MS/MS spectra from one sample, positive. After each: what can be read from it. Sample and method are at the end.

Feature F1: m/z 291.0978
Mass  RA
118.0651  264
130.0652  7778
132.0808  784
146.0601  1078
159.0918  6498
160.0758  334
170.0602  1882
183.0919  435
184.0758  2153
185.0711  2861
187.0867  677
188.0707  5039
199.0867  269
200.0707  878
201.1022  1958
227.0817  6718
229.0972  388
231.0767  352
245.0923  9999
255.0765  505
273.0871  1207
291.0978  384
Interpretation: Ion formula C14H15N2O5+; adduct and structure open. RT 316 s.
Peaks:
  291.0978 precursor
  273.0871 C14H13N2O4+ (loss of H2O)
  255.0765 C14H11N2O3+ (loss of 2 H2O)
  245.0923 C13H13N2O3+ (loss of CH2O2)
  227.0817 C13H11N2O2+ (loss of CH2O2 + H2O)
  201.1022 C12H13N2O+ (loss of C2H2O4)
  200.0707 C12H10NO2+ (loss of C2H5NO3)
  188.0707 C11H10NO2+ (loss of C3H5NO3)
  187.0867 C11H11N2O+ (loss of C3H4O4)
  185.0711 C11H9N2O+ (loss of C3H6O4)
  184.0758 C12H10NO+ (loss of C2H5NO4)
  183.0919 C12H11N2+ (loss of C2H4O5)
  170.0602 C11H8NO+ (loss of C3H7NO4)
  159.0918 C10H11N2+ (loss of C4H4O5)
  146.0601 C9H8NO+ (loss of C5H7NO4)
  132.0808 C9H10N+ (loss of C5H5NO5)
  130.0652 C9H8N+ (loss of C5H7NO5)

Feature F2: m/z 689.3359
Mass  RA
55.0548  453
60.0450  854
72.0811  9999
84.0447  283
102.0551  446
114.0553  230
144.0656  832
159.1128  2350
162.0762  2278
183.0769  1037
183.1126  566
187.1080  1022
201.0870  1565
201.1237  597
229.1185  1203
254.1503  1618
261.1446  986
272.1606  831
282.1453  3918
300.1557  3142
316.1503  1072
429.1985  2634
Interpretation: Likely formula C29H48N6O13 ([M+H]+, ion C29H49N6O13+). Likely class: Carboxylic acids and derivatives. RT 310 s.
Peaks:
  316.1503 C13H22N3O6+
  300.1557 C13H22N3O5+
  282.1453 C13H20N3O4+
  272.1606 C12H22N3O4+
  261.1446 C11H21N2O5+
  254.1503 C12H20N3O3+
  229.1185 C10H17N2O4+
  201.1237 C9H17N2O3+
  201.0870 C8H13N2O4+
  187.1080 C8H15N2O3+
  183.1126 C9H15N2O2+
  183.0769 C8H11N2O3+
  162.0762 C6H12NO4+
  159.1128 C7H15N2O2+
  144.0656 C6H10NO3+
  102.0551 C4H8NO2+
  72.0811 C4H10N+
  60.0450 C2H6NO+
  55.0548 C4H7+

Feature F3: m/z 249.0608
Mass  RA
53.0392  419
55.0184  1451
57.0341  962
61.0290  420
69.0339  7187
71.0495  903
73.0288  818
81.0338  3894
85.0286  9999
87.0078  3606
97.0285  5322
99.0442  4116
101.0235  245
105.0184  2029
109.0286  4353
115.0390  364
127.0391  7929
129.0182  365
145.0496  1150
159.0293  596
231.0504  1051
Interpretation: Ion formula C9H13O8+; adduct and structure open. RT 312 s.
Peaks:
  231.0504 C9H11O7+ (loss of H2O)
  159.0293 C6H7O5+ (loss of C3H6O3)
  145.0496 C6H9O4+ (loss of C3H4O4)
  127.0391 C6H7O3+ (loss of C3H6O5)
  109.0286 C6H5O2+ (loss of C3H8O6)
  105.0184 C3H5O4+ (loss of C6H8O4)
  99.0442 C5H7O2+ (loss of C4H6O6)
  97.0285 C5H5O2+ (loss of C4H8O6)
  87.0078 C3H3O3+ (loss of C6H10O5)
  85.0286 C4H5O2+ (loss of C5H8O6)
  81.0338 C5H5O+ (loss of C4H8O7)
  73.0288 C3H5O2+ (loss of C6H8O6)
  71.0495 C4H7O+ (loss of C5H6O7)
  69.0339 C4H5O+ (loss of C5H8O7)
  61.0290 C2H5O2+ (loss of C7H8O6)
  57.0341 C3H5O+ (loss of C6H8O7)
  55.0184 C3H3O+ (loss of C6H10O7)
  53.0392 C4H5+ (loss of C5H8O8)

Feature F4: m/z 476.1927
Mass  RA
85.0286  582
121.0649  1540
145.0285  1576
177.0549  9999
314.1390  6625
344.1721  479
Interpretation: Likely formula C24H29NO9 ([M+H]+, ion C24H30NO9+). Likely class: Organooxygen compounds. RT 311 s.
Possible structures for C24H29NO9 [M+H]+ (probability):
  COc1cc(C=CC(=O)NCCc2ccc(O)cc2)ccc1OC1OC(CO)C(O)C(O)C1O 47%
  N-feruloyl tyramine-4-O-glucoside, COc1cc(C=CC(=O)NCCc2ccc(OC3OC(CO)C(O)C(O)C3O)cc2)ccc1O 30%
  none of these 23%
Peaks:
  344.1721 C16H26NO7+ (loss of C8H4O2)
  314.1390 C18H20NO4+ (loss of C6H10O5)
  177.0549 C10H9O3+
  145.0285 C9H5O2+
  121.0649 C8H9O+
  85.0286 C4H5O2+

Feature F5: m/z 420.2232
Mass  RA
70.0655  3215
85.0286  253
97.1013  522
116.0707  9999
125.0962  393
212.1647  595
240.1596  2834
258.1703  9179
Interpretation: Ion formula C19H34NO9+; adduct and structure open. RT 300 s.
Peaks:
  258.1703 C13H24NO4+ (loss of C6H10O5)
  240.1596 C13H22NO3+ (loss of C6H12O6)
  212.1647 C12H22NO2+
  116.0707 C5H10NO2+
  97.1013 C7H13+
  70.0655 C4H8N+

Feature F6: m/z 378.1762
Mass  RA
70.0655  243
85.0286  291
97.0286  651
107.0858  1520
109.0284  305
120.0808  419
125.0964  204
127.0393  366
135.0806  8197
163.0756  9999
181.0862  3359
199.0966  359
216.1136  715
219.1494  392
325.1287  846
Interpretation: Likely formula C16H24O9 ([M+NH4]+, ion C16H28NO9+). RT 309 s.
Peaks:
  325.1287 C16H21O7+ (loss of 2 H2O + NH3)
  181.0862 C10H13O3+ (loss of C6H15NO6)
  163.0756 C10H11O2+
  135.0806 C9H11O+
  107.0858 C8H11+
  97.0286 C5H5O2+

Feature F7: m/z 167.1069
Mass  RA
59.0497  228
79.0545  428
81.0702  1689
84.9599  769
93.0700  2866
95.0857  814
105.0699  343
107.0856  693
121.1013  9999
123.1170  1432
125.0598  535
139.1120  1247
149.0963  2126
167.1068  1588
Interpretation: Ion formula C10H15O2+; adduct and structure open. RT 306 s.
Peaks:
  167.1068 precursor
  149.0963 C10H13O+ (loss of H2O)
  139.1120 C9H15O+ (loss of CO)
  125.0598 C7H9O2+ (loss of C3H6)
  123.1170 C9H15+ (loss of CO2)
  121.1013 C9H13+ (loss of CH2O2)
  107.0856 C8H11+ (loss of C2H4O2)
  95.0857 C7H11+ (loss of C3H4O2)
  93.0700 C7H9+ (loss of C3H6O2)
  81.0702 C6H9+ (loss of C4H6O2)
  79.0545 C6H7+ (loss of C4H8O2)

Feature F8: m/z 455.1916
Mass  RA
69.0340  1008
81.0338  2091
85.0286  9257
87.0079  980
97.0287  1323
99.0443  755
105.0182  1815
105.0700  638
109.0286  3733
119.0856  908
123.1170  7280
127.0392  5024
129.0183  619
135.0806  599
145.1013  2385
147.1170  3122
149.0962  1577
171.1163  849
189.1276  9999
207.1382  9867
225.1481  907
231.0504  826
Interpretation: Ion formula C22H31O10+; adduct and structure open. RT 301 s.
Peaks:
  231.0504 C9H11O7+
  225.1481 C13H21O3+
  207.1382 C13H19O2+
  189.1276 C13H17O+
  171.1163 C13H15+
  149.0962 C10H13O+
  147.1170 C11H15+
  145.1013 C11H13+
  135.0806 C9H11O+
  129.0183 C5H5O4+
  127.0392 C6H7O3+
  123.1170 C9H15+
  119.0856 C9H11+
  109.0286 C6H5O2+
  105.0700 C8H9+
  105.0182 C3H5O4+
  99.0443 C5H7O2+
  97.0287 C5H5O2+
  87.0079 C3H3O3+
  85.0286 C4H5O2+
  81.0338 C5H5O+
  69.0340 C4H5O+

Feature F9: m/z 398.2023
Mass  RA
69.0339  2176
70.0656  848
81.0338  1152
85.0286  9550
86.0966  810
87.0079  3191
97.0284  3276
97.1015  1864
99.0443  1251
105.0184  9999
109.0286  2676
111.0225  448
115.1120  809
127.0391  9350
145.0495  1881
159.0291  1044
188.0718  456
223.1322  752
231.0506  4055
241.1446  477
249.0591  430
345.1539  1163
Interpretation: Likely formula C16H28O10 ([M+NH4]+, ion C16H32NO10+). RT 310 s.
Peaks:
  345.1539 C16H25O8+ (loss of 2 H2O + NH3)
  241.1446 C13H21O4+ (loss of C3H11NO6)
  223.1322 C13H19O3+ (loss of C3H13NO7)
  188.0718 C11H10NO2+
  159.0291 C6H7O5+
  145.0495 C6H9O4+
  127.0391 C6H7O3+
  115.1120 C7H15O+
  109.0286 C6H5O2+
  105.0184 C3H5O4+
  99.0443 C5H7O2+
  97.1015 C7H13+
  97.0284 C5H5O2+
  87.0079 C3H3O3+
  85.0286 C4H5O2+
  81.0338 C5H5O+
  69.0339 C4H5O+

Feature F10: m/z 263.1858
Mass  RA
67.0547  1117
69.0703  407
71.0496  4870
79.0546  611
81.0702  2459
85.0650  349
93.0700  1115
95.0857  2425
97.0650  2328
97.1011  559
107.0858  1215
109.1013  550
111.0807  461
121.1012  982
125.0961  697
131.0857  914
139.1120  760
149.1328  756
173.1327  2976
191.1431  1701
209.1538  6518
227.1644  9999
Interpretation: Likely formula C13H26O5 ([M+H]+, ion C13H27O5+). RT 312 s.
Possible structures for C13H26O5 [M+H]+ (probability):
  O=C(O)CCCCCCCC(O)C(O)CCCO (in silico) 12%
  none of these 88%
Peaks:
  227.1644 C13H23O3+ (loss of 2 H2O)
  209.1538 C13H21O2+ (loss of 3 H2O)
  191.1431 C13H19O+ (loss of H8O4)
  173.1327 C13H17+ (loss of H10O5)
  149.1328 C11H17+ (loss of C2H10O5)
  139.1120 C9H15O+ (loss of C4H12O4)
  131.0857 C10H11+ (loss of C3H16O5)
  125.0961 C8H13O+ (loss of C5H14O4)
  121.1012 C9H13+ (loss of C4H14O5)
  111.0807 C7H11O+ (loss of C6H16O4)
  109.1013 C8H13+ (loss of C5H14O5)
  107.0858 C8H11+ (loss of C5H16O5)
  97.1011 C7H13+ (loss of C6H14O5)
  97.0650 C6H9O+ (loss of C7H18O4)
  95.0857 C7H11+ (loss of C6H16O5)
  93.0700 C7H9+ (loss of C6H18O5)
  81.0702 C6H9+ (loss of C7H18O5)
  79.0546 C6H7+ (loss of C7H20O5)
  71.0496 C4H7O+ (loss of C9H20O4)
  69.0703 C5H9+ (loss of C8H18O5)
  67.0547 C5H7+ (loss of C8H20O5)

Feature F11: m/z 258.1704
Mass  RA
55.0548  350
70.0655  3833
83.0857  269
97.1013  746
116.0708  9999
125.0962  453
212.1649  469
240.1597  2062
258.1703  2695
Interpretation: Ion formula C13H24NO4+; adduct and structure open. Likely class: Carboxylic acids and derivatives. RT 300 s.
Peaks:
  258.1703 precursor
  240.1597 C13H22NO3+ (loss of H2O)
  212.1649 C12H22NO2+ (loss of CH2O2)
  125.0962 C8H13O+ (loss of C5H11NO3)
  116.0708 C5H10NO2+ (loss of C8H14O2)
  97.1013 C7H13+ (loss of C6H11NO4)
  70.0655 C4H8N+ (loss of C9H16O4)

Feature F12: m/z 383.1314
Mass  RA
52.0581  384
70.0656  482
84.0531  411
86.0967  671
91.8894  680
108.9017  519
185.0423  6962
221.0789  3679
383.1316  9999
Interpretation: Likely formula C16H24O9 ([M+Na]+, ion C16H24NaO9+). RT 303 s.
Peaks:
  383.1316 precursor
  221.0789 C10H14NaO4+ (loss of C6H10O5)
  185.0423 C6H10NaO5+ (loss of C10H14O4)

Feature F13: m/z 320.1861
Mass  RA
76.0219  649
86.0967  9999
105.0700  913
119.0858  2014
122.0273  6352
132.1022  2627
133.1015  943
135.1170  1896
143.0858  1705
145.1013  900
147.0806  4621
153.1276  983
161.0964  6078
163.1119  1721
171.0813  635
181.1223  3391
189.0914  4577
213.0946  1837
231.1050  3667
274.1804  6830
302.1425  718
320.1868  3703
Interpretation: Ion formula C18H26NO4+; adduct and structure open. Likely class: Carboxylic acids and derivatives. RT 304 s.
Peaks:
  320.1868 precursor
  274.1804 C17H24NO2+ (loss of CH2O2)
  189.0914 C12H13O2+ (loss of C6H13NO2)
  181.1223 C11H17O2+ (loss of C7H9NO2)
  171.0813 C12H11O+ (loss of C6H15NO3)
  163.1119 C11H15O+ (loss of C7H11NO3)
  161.0964 C11H13O+ (loss of C7H13NO3)
  153.1276 C10H17O+ (loss of C8H9NO3)
  147.0806 C10H11O+ (loss of C8H15NO3)
  145.1013 C11H13+ (loss of C7H13NO4)
  143.0858 C11H11+ (loss of C7H15NO4)
  135.1170 C10H15+ (loss of C8H11NO4)
  133.1015 C10H13+ (loss of C8H13NO4)
  132.1022 C6H14NO2+ (loss of C12H12O2)
  119.0858 C9H11+
  105.0700 C8H9+
  86.0967 C5H12N+

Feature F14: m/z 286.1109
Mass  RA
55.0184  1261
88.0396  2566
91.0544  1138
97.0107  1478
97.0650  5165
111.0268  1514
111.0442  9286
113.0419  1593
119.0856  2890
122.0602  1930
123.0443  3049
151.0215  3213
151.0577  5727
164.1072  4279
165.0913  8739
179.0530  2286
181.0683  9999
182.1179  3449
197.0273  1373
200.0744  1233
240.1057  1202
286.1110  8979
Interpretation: Likely formula C13H19NO4S ([M+H]+, ion C13H20NO4S+). RT 299 s.
Peaks:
  286.1110 precursor
  240.1057 C12H18NO2S+ (loss of CH2O2)
  200.0744 C9H14NO2S+ (loss of C4H6O2)
  197.0273 C9H9O3S+ (loss of C4H11NO)
  182.1179 C10H16NO2+ (loss of C3H4O2S)
  181.0683 C10H13OS+ (loss of C3H7NO3)
  179.0530 C10H11OS+ (loss of C3H9NO3)
  165.0913 C10H13O2+ (loss of C3H7NO2S)
  164.1072 C10H14NO+ (loss of C3H6O3S)
  151.0577 C9H11S+ (loss of C4H9NO4)
  151.0215 C8H7OS+ (loss of C5H13NO3)
  123.0443 C7H7O2+ (loss of C6H13NO2S)
  122.0602 C7H8NO+ (loss of C6H12O3S)
  119.0856 C9H11+ (loss of C4H9NO4S)
  113.0419 C6H9S+ (loss of C7H11NO4)
  111.0442 C6H7O2+ (loss of C7H13NO2S)
  111.0268 C6H7S+ (loss of C7H13NO4)
  97.0650 C6H9O+ (loss of C7H11NO3S)
  97.0107 C5H5S+ (loss of C8H15NO4)
  91.0544 C7H7+ (loss of C6H13NO4S)
  88.0396 C3H6NO2+ (loss of C10H14O2S)
  55.0184 C3H3O+

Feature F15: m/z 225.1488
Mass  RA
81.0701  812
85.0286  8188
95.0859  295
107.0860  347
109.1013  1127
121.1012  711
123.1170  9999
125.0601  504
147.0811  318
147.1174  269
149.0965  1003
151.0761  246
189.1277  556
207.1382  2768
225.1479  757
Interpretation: Ion formula C13H21O3+; adduct and structure open. RT 301 s.
Peaks:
  225.1479 precursor
  207.1382 C13H19O2+ (loss of H2O)
  189.1277 C13H17O+ (loss of 2 H2O)
  149.0965 C10H13O+ (loss of C3H8O2)
  125.0601 C7H9O2+ (loss of C6H12O)
  123.1170 C9H15+ (loss of C4H6O3)
  121.1012 C9H13+ (loss of C4H8O3)
  109.1013 C8H13+ (loss of C5H8O3)
  85.0286 C4H5O2+ (loss of C9H16O)
  81.0701 C6H9+ (loss of C7H12O3)

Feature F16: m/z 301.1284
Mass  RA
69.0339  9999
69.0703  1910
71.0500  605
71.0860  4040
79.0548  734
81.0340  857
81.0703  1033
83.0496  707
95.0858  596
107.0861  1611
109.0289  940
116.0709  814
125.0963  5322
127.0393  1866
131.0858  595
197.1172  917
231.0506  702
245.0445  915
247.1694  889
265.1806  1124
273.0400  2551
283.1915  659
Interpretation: Ion formula C14H21O7+; adduct and structure open. RT 315 s.
Peaks:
  231.0506 C9H11O7+ (loss of C5H10)
  197.1172 C11H17O3+ (loss of C3H4O4)
  131.0858 C10H11+ (loss of C4H10O7)
  127.0393 C6H7O3+ (loss of C8H14O4)
  125.0963 C8H13O+ (loss of C6H8O6)
  109.0289 C6H5O2+ (loss of C8H16O5)
  107.0861 C8H11+ (loss of C6H10O7)
  95.0858 C7H11+
  83.0496 C5H7O+
  81.0703 C6H9+
  81.0340 C5H5O+
  79.0548 C6H7+
  71.0860 C5H11+
  71.0500 C4H7O+
  69.0703 C5H9+
  69.0339 C4H5O+

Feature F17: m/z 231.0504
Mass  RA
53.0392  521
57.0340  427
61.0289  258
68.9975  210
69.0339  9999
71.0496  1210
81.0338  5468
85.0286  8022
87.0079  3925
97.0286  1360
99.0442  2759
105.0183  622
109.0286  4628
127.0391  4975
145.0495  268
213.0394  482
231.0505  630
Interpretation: Ion formula C9H11O7+; adduct and structure open. RT 311 s.
Peaks:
  231.0505 precursor
  213.0394 C9H9O6+ (loss of H2O)
  127.0391 C6H7O3+ (loss of C3H4O4)
  109.0286 C6H5O2+ (loss of C3H6O5)
  105.0183 C3H5O4+ (loss of C6H6O3)
  99.0442 C5H7O2+ (loss of C4H4O5)
  97.0286 C5H5O2+ (loss of C4H6O5)
  87.0079 C3H3O3+ (loss of C6H8O4)
  85.0286 C4H5O2+ (loss of C5H6O5)
  81.0338 C5H5O+ (loss of C4H6O6)
  71.0496 C4H7O+ (loss of C5H4O6)
  69.0339 C4H5O+ (loss of C5H6O6)
  57.0340 C3H5O+ (loss of C6H6O6)
  53.0392 C4H5+ (loss of C5H6O7)

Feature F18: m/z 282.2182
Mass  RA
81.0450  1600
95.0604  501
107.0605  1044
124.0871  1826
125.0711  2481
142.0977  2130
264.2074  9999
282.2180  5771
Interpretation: Likely formula C15H27N3O2 ([M+H]+, ion C15H28N3O2+). RT 314 s.
Possible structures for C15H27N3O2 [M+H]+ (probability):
  CCCCCCCCC(=O)NC(CO)Cc1cnc[nH]1 (in silico) 20%
  none of these 80%
Peaks:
  282.2180 precursor
  264.2074 C15H26N3O+ (loss of H2O)
  142.0977 C6H12N3O+ (loss of C9H16O)
  125.0711 C6H9N2O+ (loss of C9H19NO)
  124.0871 C6H10N3+ (loss of C9H18O2)
  107.0605 C6H7N2+ (loss of C9H21NO2)
  95.0604 C5H7N2+ (loss of C10H21NO2)
  81.0450 C4H5N2+

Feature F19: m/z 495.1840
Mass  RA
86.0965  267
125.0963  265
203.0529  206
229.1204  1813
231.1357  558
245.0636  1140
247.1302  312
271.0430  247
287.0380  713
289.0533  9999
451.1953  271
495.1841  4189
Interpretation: Likely formula C22H32O11 ([M+Na]+, ion C22H32NaO11+). RT 301 s.
Peaks:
  495.1841 precursor
  289.0533 C9H14NaO9+
  287.0380 C9H12NaO9+
  245.0636 C8H14NaO7+
  231.1357 C13H20NaO2+
  229.1204 C13H18NaO2+

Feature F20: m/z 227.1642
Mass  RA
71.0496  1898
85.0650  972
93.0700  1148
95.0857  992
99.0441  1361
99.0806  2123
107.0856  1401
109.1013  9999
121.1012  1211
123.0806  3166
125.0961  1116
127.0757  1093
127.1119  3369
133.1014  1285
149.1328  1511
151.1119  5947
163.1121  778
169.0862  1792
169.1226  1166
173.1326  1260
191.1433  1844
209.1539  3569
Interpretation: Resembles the [M+H]+ spectrum of 7-methylidene-10-oxo-4-propan-2-ylundec-5-enoic acid (C=C(C=CC(CCC(=O)O)C(C)C)CCC(C)=O, m/z 253.1798); the precursor differs by -C2H2. Ion C13H23O3+, neutral C13H22O3. The formula is firmer than the structure. RT 308 s.
Peaks:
  209.1539 C13H21O2+ (loss of H2O)
  191.1433 C13H19O+ (loss of 2 H2O)
  173.1326 C13H17+ (loss of 3 H2O)
  169.1226 C10H17O2+ (loss of C3H6O)
  163.1121 C11H15O+ (loss of C2H8O2)
  151.1119 C10H15O+ (loss of C3H8O2)
  149.1328 C11H17+ (loss of C2H6O3)
  133.1014 C10H13+ (loss of C3H10O3)
  127.1119 C8H15O+ (loss of C5H8O2)
  127.0757 C7H11O2+ (loss of C6H12O)
  123.0806 C8H11O+ (loss of C5H12O2)
  121.1012 C9H13+ (loss of C4H10O3)
  109.1013 C8H13+ (loss of C5H10O3)
  107.0856 C8H11+ (loss of C5H12O3)
  99.0441 C5H7O2+ (loss of C8H16O)
  95.0857 C7H11+ (loss of C6H12O3)
  93.0700 C7H9+ (loss of C6H14O3)
  85.0650 C5H9O+ (loss of C8H14O2)
  71.0496 C4H7O+ (loss of C9H16O2)

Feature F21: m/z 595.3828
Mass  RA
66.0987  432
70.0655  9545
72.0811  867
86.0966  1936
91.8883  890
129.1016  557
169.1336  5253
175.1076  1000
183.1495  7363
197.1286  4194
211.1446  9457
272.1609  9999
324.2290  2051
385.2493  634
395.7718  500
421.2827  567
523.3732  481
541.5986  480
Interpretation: Likely formula C29H50N6O7 ([M+H]+, ion C29H51N6O7+). RT 306 s.
Peaks:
  385.2493 C23H33N2O3+
  324.2290 C17H30N3O3+
  272.1609 C12H22N3O4+
  211.1446 C11H19N2O2+
  197.1286 C10H17N2O2+
  183.1495 C10H19N2O+
  175.1076 C7H15N2O3+
  169.1336 C9H17N2O+
  129.1016 C6H13N2O+
  86.0966 C5H12N+
  72.0811 C4H10N+
  70.0655 C4H8N+

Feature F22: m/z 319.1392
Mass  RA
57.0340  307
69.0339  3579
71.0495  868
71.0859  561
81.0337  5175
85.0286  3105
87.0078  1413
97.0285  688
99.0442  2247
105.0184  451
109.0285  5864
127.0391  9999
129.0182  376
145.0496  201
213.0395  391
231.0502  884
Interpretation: Ion formula C14H23O8+; adduct and structure open. RT 313 s.
Peaks:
  231.0502 C9H11O7+ (loss of C5H12O)
  127.0391 C6H7O3+ (loss of C8H16O5)
  109.0285 C6H5O2+
  105.0184 C3H5O4+
  99.0442 C5H7O2+
  97.0285 C5H5O2+
  87.0078 C3H3O3+
  85.0286 C4H5O2+
  81.0337 C5H5O+
  71.0859 C5H11+
  71.0495 C4H7O+
  69.0339 C4H5O+

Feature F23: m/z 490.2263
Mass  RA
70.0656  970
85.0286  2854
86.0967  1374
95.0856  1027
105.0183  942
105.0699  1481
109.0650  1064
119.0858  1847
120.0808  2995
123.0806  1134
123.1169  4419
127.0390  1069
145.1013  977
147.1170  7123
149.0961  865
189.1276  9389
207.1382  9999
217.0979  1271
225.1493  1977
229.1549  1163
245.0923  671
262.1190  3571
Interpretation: Ion formula C22H36NO11+; adduct and structure open. RT 303 s.
Peaks:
  225.1493 C13H21O3+
  207.1382 C13H19O2+
  189.1276 C13H17O+
  149.0961 C10H13O+
  147.1170 C11H15+
  145.1013 C11H13+
  127.0390 C6H7O3+
  123.1169 C9H15+
  123.0806 C8H11O+
  119.0858 C9H11+
  109.0650 C7H9O+
  105.0699 C8H9+
  105.0183 C3H5O4+
  95.0856 C7H11+
  85.0286 C4H5O2+

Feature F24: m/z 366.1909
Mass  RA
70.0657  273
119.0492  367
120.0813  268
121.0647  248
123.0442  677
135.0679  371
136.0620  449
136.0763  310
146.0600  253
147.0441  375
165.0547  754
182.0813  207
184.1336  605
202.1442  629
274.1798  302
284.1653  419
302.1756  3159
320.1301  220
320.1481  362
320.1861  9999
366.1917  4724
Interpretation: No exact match. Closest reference: a known compound, O=C(O)CCCCCNC(Cc1ccc(O)cc1)C(=O)O ([M+H]+ 296.1492), shifted by +70.0419 (+C4H6O). That gives C19H27NO6 ([M+H]+). The link is tentative. RT 302 s.
Peaks:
  366.1917 precursor
  320.1861 C18H26NO4+ (loss of CH2O2)
  302.1756 C18H24NO3+ (loss of CH2O2 + H2O)
  274.1798 C17H24NO2+ (loss of C2H4O4)
  202.1442 C10H20NO3+ (loss of C9H8O3)
  184.1336 C10H18NO2+ (loss of C9H10O4)
  182.0813 C9H12NO3+ (loss of C10H16O3)
  165.0547 C9H9O3+
  147.0441 C9H7O2+
  136.0763 C8H10NO+
  123.0442 C7H7O2+
  121.0647 C8H9O+
  119.0492 C8H7O+

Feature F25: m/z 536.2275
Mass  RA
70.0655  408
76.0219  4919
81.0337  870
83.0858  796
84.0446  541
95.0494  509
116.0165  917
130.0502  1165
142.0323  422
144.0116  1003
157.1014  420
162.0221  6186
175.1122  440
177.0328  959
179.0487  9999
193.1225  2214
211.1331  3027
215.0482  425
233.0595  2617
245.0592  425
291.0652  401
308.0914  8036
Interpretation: Likely formula C22H37N3O10S ([M+H]+, ion C22H38N3O10S+). RT 298 s.
Peaks:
  308.0914 C10H18N3O6S+
  215.0482 C8H11N2O3S+
  211.1331 C12H19O3+
  193.1225 C12H17O2+
  175.1122 C12H15O+
  162.0221 C5H8NO3S+
  157.1014 C12H13+
  144.0116 C5H6NO2S+
  142.0323 C6H8NOS+
  130.0502 C5H8NO3+
  116.0165 C4H6NOS+
  95.0494 C6H7O+
  84.0446 C4H6NO+
  83.0858 C6H11+
  81.0337 C5H5O+
  76.0219 C2H6NS+
  70.0655 C4H8N+

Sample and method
Acquired on: Q Exactive
Extract: methanol-water 1:1
Material: Tomato
Method: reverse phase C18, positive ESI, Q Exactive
Study: Burger ingredients common human diet
